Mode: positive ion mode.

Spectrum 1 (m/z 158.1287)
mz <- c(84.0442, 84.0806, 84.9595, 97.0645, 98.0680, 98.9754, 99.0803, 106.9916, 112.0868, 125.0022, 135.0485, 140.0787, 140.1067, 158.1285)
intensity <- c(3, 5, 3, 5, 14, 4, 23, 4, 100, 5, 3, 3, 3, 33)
assignment <- c(NA, "C5H10N+ loss of C2H6N2O", NA, "C6H9O+ loss of CH7N3", NA, NA, "C6H11O+ loss of CH5N3", NA, "C5H10N3+ loss of C2H6O", NA, NA, NA, NA, "precursor")
Ion formula C7H16N3O+; adduct and structure open. Retention 0.7 min.

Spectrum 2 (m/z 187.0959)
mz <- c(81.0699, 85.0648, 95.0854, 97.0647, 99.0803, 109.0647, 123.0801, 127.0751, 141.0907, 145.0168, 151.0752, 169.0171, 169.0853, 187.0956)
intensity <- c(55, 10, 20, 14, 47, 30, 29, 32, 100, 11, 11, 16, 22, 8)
assignment <- c("C6H9+", "C5H9O+", "C7H11+ loss of C2H4O4", "C6H9O+ loss of C3H6O3", "C6H11O+ loss of C3H4O3", "C7H9O+ loss of C2H6O3", "C8H11O+ loss of CH2O2 + H2O", "C7H11O2+ loss of C2H4O2", "C8H13O2+ loss of CH2O2", NA, "C9H11O2+ loss of 2 H2O", NA, "C9H13O3+ loss of H2O", "precursor")
Ion C9H15O4+, likely [M+H]+ of C9H14O4; structure open. Retention 0.7 min.

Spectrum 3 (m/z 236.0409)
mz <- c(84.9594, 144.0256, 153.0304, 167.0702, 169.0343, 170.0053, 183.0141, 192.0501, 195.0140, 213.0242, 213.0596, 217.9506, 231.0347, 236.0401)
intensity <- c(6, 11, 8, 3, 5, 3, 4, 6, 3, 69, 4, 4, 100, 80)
Unassigned. Retention 0.7 min.

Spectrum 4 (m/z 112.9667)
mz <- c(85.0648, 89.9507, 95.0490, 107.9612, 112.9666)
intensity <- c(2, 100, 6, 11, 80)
Not annotated. Retention 0.7 min.

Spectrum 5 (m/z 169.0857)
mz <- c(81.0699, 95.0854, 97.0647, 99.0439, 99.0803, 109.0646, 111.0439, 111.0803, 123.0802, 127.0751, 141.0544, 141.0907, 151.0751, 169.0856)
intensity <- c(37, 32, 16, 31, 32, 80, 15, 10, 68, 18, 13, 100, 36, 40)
assignment <- c("C6H9+ loss of C3H4O3", "C7H11+ loss of C2H2O3", "C6H9O+ loss of C3H4O2", "C5H7O2+ loss of C4H6O", "C6H11O+ loss of C3H2O2", "C7H9O+ loss of C2H4O2", "C6H7O2+ loss of C3H6O", "C7H11O+ loss of C2H2O2", "C8H11O+ loss of CH2O2", "C7H11O2+ loss of C2H2O", "C7H9O3+ loss of C2H4", "C8H13O2+ loss of CO", "C9H11O2+ loss of H2O", "precursor")
Ion formula C9H13O3+; adduct and structure open. Retention 0.7 min.

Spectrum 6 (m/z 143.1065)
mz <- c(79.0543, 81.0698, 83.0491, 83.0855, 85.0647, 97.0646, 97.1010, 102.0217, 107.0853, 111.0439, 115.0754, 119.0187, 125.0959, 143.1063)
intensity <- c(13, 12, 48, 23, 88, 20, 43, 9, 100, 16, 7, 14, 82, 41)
assignment <- c("C6H7+ loss of C2H8O2", "C6H9+ loss of C2H6O2", "C5H7O+ loss of C3H8O", "C6H11+ loss of C2H4O2", "C5H9O+ loss of C3H6O", "C6H9O+ loss of C2H6O", "C7H13+ loss of CH2O2", NA, "C8H11+ loss of 2 H2O", NA, "C6H11O2+ loss of C2H4", NA, "C8H13O+ loss of H2O", "precursor")
Ion C8H15O2+, likely [M+H]+ of C8H14O2; structure open. Retention 0.8 min.

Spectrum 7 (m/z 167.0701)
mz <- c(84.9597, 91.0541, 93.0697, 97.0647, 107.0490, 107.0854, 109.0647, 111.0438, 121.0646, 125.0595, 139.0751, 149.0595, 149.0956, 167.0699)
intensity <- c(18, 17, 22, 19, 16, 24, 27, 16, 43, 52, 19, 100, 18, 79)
assignment <- c(NA, "C7H7+ loss of C2H4O3", "C7H9+ loss of C2H2O3", "C6H9O+ loss of C3H2O2", "C7H7O+ loss of C2H4O2", NA, "C7H9O+ loss of C2H2O2", "C6H7O2+ loss of C3H4O", "C8H9O+ loss of CH2O2", "C7H9O2+ loss of C2H2O", "C8H11O2+ loss of CO", "C9H9O2+ loss of H2O", NA, "precursor")
Ion C9H11O3+, likely [M+H]+ of C9H10O3; structure open. Retention 0.9 min.

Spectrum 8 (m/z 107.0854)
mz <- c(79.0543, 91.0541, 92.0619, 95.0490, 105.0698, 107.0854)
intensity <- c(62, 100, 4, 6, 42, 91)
assignment <- c("C6H7+ loss of C2H4", "C7H7+ loss of CH4", NA, NA, NA, "precursor")
Ion formula C8H11+; adduct and structure open. Retention 0.9 min.

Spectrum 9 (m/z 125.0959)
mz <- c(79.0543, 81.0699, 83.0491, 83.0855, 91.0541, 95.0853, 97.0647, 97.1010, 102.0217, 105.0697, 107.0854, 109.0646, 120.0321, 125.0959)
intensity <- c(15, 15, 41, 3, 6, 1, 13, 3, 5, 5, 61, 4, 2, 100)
assignment <- c("C6H7+ loss of C2H6O", "C6H9+ loss of C2H4O", "C5H7O+ loss of C3H6", "C6H11+ loss of C2H2O", "C7H7+ loss of CH6O", NA, "C6H9O+ loss of C2H4", "C7H13+ loss of CO", NA, NA, "C8H11+ loss of H2O", "C7H9O+ loss of CH4", NA, "precursor")
Ion formula C8H13O+; adduct and structure open. Retention 0.9 min.

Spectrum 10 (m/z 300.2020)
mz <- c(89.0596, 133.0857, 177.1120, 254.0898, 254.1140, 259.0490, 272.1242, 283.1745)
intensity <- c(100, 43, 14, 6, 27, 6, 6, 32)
assignment <- c("C4H9O2+ (*CCOCCO)", "C6H13O3+ (*CCOCCOCCO)", NA, NA, NA, NA, NA, "C12H27O7+ loss of NH3")
C12H26O7, seen as [M+NH4]+; assigned to Hexaethylene glycol, OCCOCCOCCOCCOCCOCCO. Retention 0.9 min.
Structure candidates for C12H26O7 [M+NH4]+, most likely first: 92% Hexaethylene glycol, OCCOCCOCCOCCOCCOCCO; 8% not listed

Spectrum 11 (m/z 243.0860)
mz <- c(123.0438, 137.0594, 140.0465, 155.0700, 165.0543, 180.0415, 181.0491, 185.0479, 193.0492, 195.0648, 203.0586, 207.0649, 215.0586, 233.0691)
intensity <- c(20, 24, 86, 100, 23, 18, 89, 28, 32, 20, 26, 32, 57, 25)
assignment <- c("C7H7O2+", "C8H9O2+", "C7H8O3+•", "C8H11O3+ loss of C3H4O3", "C9H9O3+ loss of C2H6O3", "C9H8O4+•", "C9H9O4+ loss of C2H6O2", NA, "C10H9O4+ loss of CH6O2", "C10H11O4+ loss of CH4O2", NA, "C11H11O4+ loss of 2 H2O", NA, NA)
Ion C11H15O6+, likely [M+H]+ of C11H14O6; structure open. Likely class: Organooxygen compounds. Retention 1.0 min.
Structure candidates for C11H14O6 [M+H]+, most likely first: 48% 2,3-dihydroxy-1-(4-hydroxy-3,5-dimethoxyphenyl)propan-1-one, COc1cc(C(=O)C(O)CO)cc(OC)c1O; 4% methyl 2-hydroxy-2-(4-hydroxy-3,5-dimethoxyphenyl)acetate, COC(=O)C(O)c1cc(OC)c(O)c(OC)c1; 48% not listed

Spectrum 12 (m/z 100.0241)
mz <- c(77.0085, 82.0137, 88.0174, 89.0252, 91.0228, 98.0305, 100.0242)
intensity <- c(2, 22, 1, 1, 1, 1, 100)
Not annotated. Retention 1.0 min.

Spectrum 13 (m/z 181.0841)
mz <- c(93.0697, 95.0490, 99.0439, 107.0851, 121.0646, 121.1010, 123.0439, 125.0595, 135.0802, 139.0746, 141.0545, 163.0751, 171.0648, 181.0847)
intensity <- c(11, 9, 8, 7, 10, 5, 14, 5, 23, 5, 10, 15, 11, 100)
assignment <- c("C7H9+ loss of C3H4O3", "C6H7O+ loss of C4H6O2", "C5H7O2+ loss of C5H6O", "C8H11+ loss of C2H2O3", "C8H9O+ loss of C2H4O2", NA, "C7H7O2+ loss of C3H6O", "C7H9O2+ loss of C3H4O", "C9H11O+ loss of CH2O2", "C8H11O2+ loss of C2H2O", "C7H9O3+ loss of C3H4", "C10H11O2+ loss of H2O", NA, "precursor")
Ion formula C10H13O3+; adduct and structure open. Retention 1.0 min.

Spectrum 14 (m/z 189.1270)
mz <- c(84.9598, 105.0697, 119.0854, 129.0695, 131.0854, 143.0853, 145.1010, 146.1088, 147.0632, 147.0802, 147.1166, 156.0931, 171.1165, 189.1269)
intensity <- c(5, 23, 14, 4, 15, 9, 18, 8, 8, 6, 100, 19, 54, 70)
assignment <- c(NA, "C8H9+ loss of C5H8O", "C9H11+ loss of C4H6O", "C10H9+ loss of C3H8O", "C10H11+ loss of C3H6O", "C11H11+ loss of C2H6O", "C11H13+ loss of C2H4O", NA, NA, "C10H11O+ loss of C3H6", "C11H15+ loss of C2H2O", "C12H12+•", "C13H15+ loss of H2O", "precursor")
Ion formula C13H17O+; adduct and structure open. Retention 1.1 min.

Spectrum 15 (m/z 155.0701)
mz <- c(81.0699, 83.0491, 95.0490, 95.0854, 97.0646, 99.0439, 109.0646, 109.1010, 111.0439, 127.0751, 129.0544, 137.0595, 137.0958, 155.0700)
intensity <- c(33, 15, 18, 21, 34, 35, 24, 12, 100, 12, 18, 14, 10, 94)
assignment <- c("C6H9+ loss of C2H2O3", "C5H7O+ loss of C3H4O2", "C6H7O+ loss of C2H4O2", NA, "C6H9O+ loss of C2H2O2", "C5H7O2+ loss of C3H4O", "C7H9O+ loss of CH2O2", NA, "C6H7O2+ loss of C2H4O", "C7H11O2+ loss of CO", "C6H9O3+ loss of C2H2", "C8H9O2+ loss of H2O", NA, "precursor")
Ion formula C8H11O3+; adduct and structure open. Retention 1.1 min.

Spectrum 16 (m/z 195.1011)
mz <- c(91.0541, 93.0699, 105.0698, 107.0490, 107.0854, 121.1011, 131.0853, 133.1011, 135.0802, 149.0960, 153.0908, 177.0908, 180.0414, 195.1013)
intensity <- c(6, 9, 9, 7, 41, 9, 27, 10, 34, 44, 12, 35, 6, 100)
assignment <- c("C7H7+", "C7H9+", "C8H9+ loss of C3H6O3", "C7H7O+ loss of C4H8O2", "C8H11+ loss of C3H4O3", "C9H13+ loss of C2H2O3", "C10H11+ loss of CH2O2 + H2O", "C10H13+ loss of CH2O3", "C9H11O+ loss of C2H4O2", "C10H13O+ loss of CH2O2", "C9H13O2+ loss of C2H2O", "C11H13O2+ loss of H2O", NA, "precursor")
Ion formula C11H15O3+; adduct and structure open. Retention 1.2 min.

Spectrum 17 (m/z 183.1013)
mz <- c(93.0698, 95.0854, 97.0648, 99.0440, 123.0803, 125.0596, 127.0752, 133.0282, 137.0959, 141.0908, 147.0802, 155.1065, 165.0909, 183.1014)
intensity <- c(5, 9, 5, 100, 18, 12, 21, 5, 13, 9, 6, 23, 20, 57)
assignment <- c("C7H9+ loss of C3H6O3", "C7H11+ loss of C3H4O3", "C6H9O+ loss of C4H6O2", "C5H7O2+ loss of C5H8O", "C8H11O+ loss of C2H4O2", "C7H9O2+ loss of C3H6O", "C7H11O2+ loss of C3H4O", NA, "C9H13O+ loss of CH2O2", "C8H13O2+ loss of C2H2O", "C10H11O+ loss of 2 H2O", "C9H15O2+ loss of CO", "C10H13O2+ loss of H2O", "precursor")
Ion formula C10H15O3+; adduct and structure open. Retention 1.3 min.

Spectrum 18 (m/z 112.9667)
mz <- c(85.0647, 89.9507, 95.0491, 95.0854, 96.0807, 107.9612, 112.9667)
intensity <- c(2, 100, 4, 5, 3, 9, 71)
No annotation. Retention 1.3 min.

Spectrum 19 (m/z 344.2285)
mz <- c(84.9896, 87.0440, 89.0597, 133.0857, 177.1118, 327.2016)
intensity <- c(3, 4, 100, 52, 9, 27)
assignment <- c(NA, "C4H7O2+", "C4H9O2+ (*CCOCCO)", "C6H13O3+ (*CCOCCOCCO)", "C8H17O4+ (*CCOCCOCCOCCO)", "C14H31O8+ loss of NH3")
C14H30O8, seen as [M+NH4]+; assigned to heptaethylene glycol, OCCOCCOCCOCCOCCOCCOCCO. Retention 1.3 min.
Structure candidates for C14H30O8 [M+NH4]+, most likely first: 96% heptaethylene glycol, OCCOCCOCCOCCOCCOCCOCCO; 4% not listed

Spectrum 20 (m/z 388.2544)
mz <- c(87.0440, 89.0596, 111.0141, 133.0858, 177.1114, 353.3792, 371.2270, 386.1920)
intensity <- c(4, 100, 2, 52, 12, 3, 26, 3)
assignment <- c("C4H7O2+", "C4H9O2+ (*CCOCCO)", NA, "C6H13O3+ (*CCOCCOCCO)", "C8H17O4+ (*CCOCCOCCOCCO)", NA, "C16H35O9+ loss of NH3", NA)
C16H34O9, seen as [M+NH4]+; assigned to Octaethylene glycol, OCCOCCOCCOCCOCCOCCOCCOCCO. Retention 1.4 min.
Structure candidates for C16H34O9 [M+NH4]+, most likely first: 91% Octaethylene glycol, OCCOCCOCCOCCOCCOCCOCCOCCO; 9% not listed

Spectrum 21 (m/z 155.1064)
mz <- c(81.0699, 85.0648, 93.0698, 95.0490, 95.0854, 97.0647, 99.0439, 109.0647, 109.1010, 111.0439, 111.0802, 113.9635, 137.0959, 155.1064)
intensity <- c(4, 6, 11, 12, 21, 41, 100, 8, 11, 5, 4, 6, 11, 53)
assignment <- c(NA, "C5H9O+ loss of C4H6O", "C7H9+ loss of C2H6O2", "C6H7O+ loss of C3H8O", "C7H11+ loss of C2H4O2", "C6H9O+ loss of C3H6O", "C5H7O2+ loss of C4H8", "C7H9O+ loss of C2H6O", "C8H13+ loss of CH2O2", "C6H7O2+ loss of C3H8", "C7H11O+ loss of C2H4O", NA, "C9H13O+ loss of H2O", "precursor")
Ion formula C9H15O2+; adduct and structure open. Retention 1.4 min.

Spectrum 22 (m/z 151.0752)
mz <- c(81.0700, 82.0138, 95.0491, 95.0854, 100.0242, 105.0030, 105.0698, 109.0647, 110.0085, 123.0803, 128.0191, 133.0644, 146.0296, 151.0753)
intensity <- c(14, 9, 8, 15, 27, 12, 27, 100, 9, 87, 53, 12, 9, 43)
assignment <- c("C6H9+ loss of C3H2O2", NA, "C6H7O+ loss of C3H4O", "C7H11+ loss of C2O2", NA, NA, "C8H9+ loss of CH2O2", "C7H9O+ loss of C2H2O", NA, "C8H11O+ loss of CO", NA, "C9H9O+ loss of H2O", NA, "precursor")
Ion formula C9H11O2+; adduct and structure open. Retention 1.5 min.
Structure candidates for C9H12O3 [M+H-H2O]+, most likely first: 12% 4-(cyclopenten-1-yl)-4-oxobutanoic acid, O=C(O)CCC(=O)C1=CCCC1; 8% 3-(4-oxocyclohex-2-en-1-yl)propanoic acid, O=C(O)CCC1C=CC(=O)CC1; 80% not listed

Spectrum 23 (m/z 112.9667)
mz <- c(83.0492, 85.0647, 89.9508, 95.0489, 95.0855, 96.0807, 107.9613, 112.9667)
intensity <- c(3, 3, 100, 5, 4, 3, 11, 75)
Unknown. Retention 1.6 min.

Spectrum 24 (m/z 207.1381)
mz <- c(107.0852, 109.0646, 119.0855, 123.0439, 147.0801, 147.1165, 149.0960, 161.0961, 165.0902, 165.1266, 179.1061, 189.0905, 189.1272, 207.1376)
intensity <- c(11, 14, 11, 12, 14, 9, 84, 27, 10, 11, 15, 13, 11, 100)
assignment <- c("C8H11+", "C7H9O+ loss of C6H10O", "C9H11+ loss of C4H8O2", "C7H7O2+ loss of C6H12", "C10H11O+ loss of C3H8O", "C11H15+ loss of C2H4O2", "C10H13O+ loss of C3H6O", "C11H13O+ loss of C2H6O", "C10H13O2+ loss of C3H6", "C11H17O+ loss of C2H2O", "C11H15O2+ loss of C2H4", NA, "C13H17O+ loss of H2O", "precursor")
Ion formula C13H19O2+; adduct and structure open. Retention 1.6 min.
Structure candidates for C13H18O2 [M+H]+, most likely first: 10% 3,5,5-trimethyl-4-[(E)-3-oxobut-1-enyl]cyclohex-3-en-1-one, CC(=O)C=CC1=C(C)CC(=O)CC1(C)C; 5% 4-Oxo-b-ionone, CC(=O)C=CC1=C(C)C(=O)CCC1(C)C; 85% not listed

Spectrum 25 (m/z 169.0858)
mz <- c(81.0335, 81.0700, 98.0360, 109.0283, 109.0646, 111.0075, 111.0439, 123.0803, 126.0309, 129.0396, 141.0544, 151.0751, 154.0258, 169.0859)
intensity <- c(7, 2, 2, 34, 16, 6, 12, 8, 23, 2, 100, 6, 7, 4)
assignment <- c("C5H5O+ loss of C4H8O2", NA, NA, "C6H5O2+ loss of C3H8O", "C7H9O+ loss of C2H4O2", "C5H3O3+ loss of C4H10", "C6H7O2+ loss of C3H6O", "C8H11O+ loss of CH2O2", "C6H6O3+•", NA, "C7H9O3+ loss of C2H4", "C9H11O2+ loss of H2O", NA, "precursor")
Ion formula C9H13O3+; adduct and structure open. Retention 1.6 min.

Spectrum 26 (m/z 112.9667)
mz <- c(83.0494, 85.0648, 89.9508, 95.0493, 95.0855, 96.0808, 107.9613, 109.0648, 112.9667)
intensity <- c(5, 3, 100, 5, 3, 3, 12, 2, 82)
Not annotated. Retention 1.7 min.

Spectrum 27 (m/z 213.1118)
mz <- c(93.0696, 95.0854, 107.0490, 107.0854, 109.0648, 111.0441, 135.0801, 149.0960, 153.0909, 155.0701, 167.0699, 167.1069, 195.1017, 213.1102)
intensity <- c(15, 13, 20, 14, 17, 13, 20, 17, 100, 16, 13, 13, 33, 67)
No annotation. Retention 1.7 min.

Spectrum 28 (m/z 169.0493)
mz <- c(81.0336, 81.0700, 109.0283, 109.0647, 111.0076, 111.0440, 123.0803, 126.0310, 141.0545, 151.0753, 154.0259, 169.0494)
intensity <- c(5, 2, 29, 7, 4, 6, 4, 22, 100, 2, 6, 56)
assignment <- c("C5H5O+ loss of C3H4O3", NA, "C6H5O2+ loss of C2H4O2", NA, "C5H3O3+ loss of C3H6O", "C6H7O2+ loss of C2H2O2", NA, "C6H6O3+•", "C7H9O3+ loss of CO", NA, NA, "precursor")
Ion formula C8H9O4+; adduct and structure open. Retention 1.7 min.

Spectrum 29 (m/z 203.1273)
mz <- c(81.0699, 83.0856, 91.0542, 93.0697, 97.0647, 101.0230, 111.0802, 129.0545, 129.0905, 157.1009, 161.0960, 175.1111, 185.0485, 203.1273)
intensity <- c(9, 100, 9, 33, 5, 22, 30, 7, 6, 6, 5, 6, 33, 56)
assignment <- c("C6H9+", "C6H11+", "C7H7+", "C7H9+", "C6H9O+", "C4H5O3+", "C7H11O+ loss of C3H8O3", "C6H9O3+ loss of C4H10O", "C7H13O2+ loss of C3H6O2", NA, NA, NA, NA, "precursor")
Ion formula C10H19O4+; adduct and structure open. Retention 1.8 min.

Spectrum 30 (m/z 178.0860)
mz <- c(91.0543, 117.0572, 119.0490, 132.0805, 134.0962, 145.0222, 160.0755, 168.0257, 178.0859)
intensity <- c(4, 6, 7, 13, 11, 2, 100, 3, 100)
assignment <- c(NA, NA, "C8H7O+ loss of C2H5NO", "C9H10N+ loss of CH2O2", "C9H12N+ loss of CO2", NA, "C10H10NO+ loss of H2O", NA, "precursor")
Ion C10H12NO2+, likely [M+H]+ of C10H11NO2; structure open. Retention 1.8 min.
Structure candidates for C10H11NO2 [M+H]+, most likely first: 7% CN1CC23CC1C=CC2=CC(=O)O3; 6% 3-(methylaminomethyl)-3H-2-benzofuran-1-one, CNCC1OC(=O)c2ccccc21; 87% not listed

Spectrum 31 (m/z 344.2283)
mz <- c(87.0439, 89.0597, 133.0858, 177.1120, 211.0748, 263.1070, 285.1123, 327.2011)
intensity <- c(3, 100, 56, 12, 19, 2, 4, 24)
assignment <- c(NA, "C4H9O2+ (*CCOCCO)", "C6H13O3+ (*CCOCCOCCO)", "C8H17O4+ (*CCOCCOCCOCCO)", NA, NA, NA, "C14H31O8+ loss of NH3")
C14H30O8, seen as [M+NH4]+; assigned to heptaethylene glycol, OCCOCCOCCOCCOCCOCCOCCO. Retention 1.8 min.
Structure candidates for C14H30O8 [M+NH4]+, most likely first: 94% heptaethylene glycol, OCCOCCOCCOCCOCCOCCOCCO; 6% not listed

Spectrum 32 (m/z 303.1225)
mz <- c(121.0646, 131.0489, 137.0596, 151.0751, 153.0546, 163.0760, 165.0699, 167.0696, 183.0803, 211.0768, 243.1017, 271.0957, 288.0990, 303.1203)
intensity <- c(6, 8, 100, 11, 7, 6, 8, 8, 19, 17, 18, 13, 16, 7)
assignment <- c("C8H9O+", "C9H7O+", "C8H9O2+", "C9H11O2+", "C8H9O3+", "C10H11O2+", "C13H9+", "C9H11O3+", "C13H11O+", NA, "C15H15O3+ loss of C2H4O2", "C16H15O4+ loss of CH4O", "C16H16O5+•", "precursor")
Ion formula C17H19O5+; adduct and structure open. Retention 1.8 min.
Structure candidates for C17H18O5 [M+H]+, most likely first: 9% COc1cc(C2Oc3cc(OC)c(O)cc3C2C)ccc1O; 8% Griffithane D, COC1=CC(=O)C(CCCc2ccc(O)c(OC)c2)=CC1=O; 5% COC1=CC(=O)C(C(C)Cc2ccc(OC)c(O)c2)=CC1=O; 78% not listed

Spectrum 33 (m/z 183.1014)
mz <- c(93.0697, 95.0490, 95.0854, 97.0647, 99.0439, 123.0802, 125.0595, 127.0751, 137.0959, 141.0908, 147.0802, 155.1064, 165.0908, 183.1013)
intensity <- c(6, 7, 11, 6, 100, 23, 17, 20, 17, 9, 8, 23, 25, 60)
assignment <- c("C7H9+ loss of C3H6O3", "C6H7O+ loss of C4H8O2", "C7H11+ loss of C3H4O3", "C6H9O+ loss of C4H6O2", "C5H7O2+ loss of C5H8O", "C8H11O+ loss of C2H4O2", "C7H9O2+ loss of C3H6O", "C7H11O2+ loss of C3H4O", "C9H13O+ loss of CH2O2", "C8H13O2+ loss of C2H2O", "C10H11O+ loss of 2 H2O", "C9H15O2+ loss of CO", "C10H13O2+ loss of H2O", "precursor")
Ion formula C10H15O3+; adduct and structure open. Retention 1.8 min.

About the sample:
Organism listed for the study: Homo sapiens
MS platform: Q Exactive
Extract: ethanol
Setting: house
Material: surface swab
Study: Homechem LCMS data
